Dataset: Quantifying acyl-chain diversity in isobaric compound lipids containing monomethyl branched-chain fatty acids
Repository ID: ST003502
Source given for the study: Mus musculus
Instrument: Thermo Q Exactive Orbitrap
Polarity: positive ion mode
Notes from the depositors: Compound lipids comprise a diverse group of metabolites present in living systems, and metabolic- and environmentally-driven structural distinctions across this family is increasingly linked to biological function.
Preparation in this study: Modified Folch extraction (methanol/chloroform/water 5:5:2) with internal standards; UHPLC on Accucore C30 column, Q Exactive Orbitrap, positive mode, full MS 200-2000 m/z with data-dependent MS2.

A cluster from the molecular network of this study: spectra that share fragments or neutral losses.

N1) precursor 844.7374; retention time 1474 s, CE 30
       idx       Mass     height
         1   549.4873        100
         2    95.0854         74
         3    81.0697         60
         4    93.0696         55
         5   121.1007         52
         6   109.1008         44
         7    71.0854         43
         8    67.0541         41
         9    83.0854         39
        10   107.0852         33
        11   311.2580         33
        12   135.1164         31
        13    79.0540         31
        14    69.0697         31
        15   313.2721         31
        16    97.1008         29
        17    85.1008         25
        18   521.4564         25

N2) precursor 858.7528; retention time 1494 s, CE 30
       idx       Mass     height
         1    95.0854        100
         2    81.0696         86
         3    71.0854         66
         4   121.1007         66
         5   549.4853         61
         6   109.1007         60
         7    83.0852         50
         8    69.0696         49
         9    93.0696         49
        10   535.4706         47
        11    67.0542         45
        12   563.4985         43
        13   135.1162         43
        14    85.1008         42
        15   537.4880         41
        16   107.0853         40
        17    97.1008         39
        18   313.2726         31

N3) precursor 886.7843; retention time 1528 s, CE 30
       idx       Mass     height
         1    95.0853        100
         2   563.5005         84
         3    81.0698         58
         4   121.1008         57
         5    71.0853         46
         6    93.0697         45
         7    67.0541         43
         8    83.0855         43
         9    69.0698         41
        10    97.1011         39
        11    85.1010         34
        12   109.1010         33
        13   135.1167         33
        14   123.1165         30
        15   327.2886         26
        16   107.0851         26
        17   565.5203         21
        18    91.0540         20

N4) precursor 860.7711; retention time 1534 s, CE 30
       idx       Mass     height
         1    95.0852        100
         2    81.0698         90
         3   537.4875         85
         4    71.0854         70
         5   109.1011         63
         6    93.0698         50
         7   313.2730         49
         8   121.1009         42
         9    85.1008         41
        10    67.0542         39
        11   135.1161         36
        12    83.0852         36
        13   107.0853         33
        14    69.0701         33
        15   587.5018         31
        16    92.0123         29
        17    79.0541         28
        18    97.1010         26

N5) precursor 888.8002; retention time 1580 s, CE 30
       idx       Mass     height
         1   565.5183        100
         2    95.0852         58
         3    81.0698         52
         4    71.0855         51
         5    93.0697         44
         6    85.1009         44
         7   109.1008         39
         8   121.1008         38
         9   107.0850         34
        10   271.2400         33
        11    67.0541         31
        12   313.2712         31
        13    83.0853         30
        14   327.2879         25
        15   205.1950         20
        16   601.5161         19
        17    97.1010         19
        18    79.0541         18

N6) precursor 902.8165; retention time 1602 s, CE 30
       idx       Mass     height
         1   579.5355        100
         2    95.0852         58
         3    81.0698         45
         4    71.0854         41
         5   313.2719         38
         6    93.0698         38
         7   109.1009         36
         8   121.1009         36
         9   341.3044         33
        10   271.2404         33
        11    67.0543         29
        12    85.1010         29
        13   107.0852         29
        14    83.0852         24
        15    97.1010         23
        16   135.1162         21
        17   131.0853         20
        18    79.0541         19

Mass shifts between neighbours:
N5 to N6: +14.0163, +CH2
N4 to N6: +42.0453, +C3H6
N4 to N3: +26.0132, +C2H2
N2 to N3: +28.0315, +C2H4
N1 to N2: +14.0154, +CH2

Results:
N6: Lipid: TG 54:3 (C57H104O6, [M+NH4]+). Sum composition; the individual chains are not resolved.
N5: Ion formula probably C56H106NO6+.
N4: Composition C54H102NO6+; not identified further. Likely class: Glycerolipids.
N3: Composition C56H104NO6+; not identified further. Likely class: Glycerolipids.
N2: Ion formula probably C54H100NO6+.
N1: C53H98NO6+; most likely C53H94O6 as [M+NH4]+. No structure assigned. Likely class: Glycerolipids.
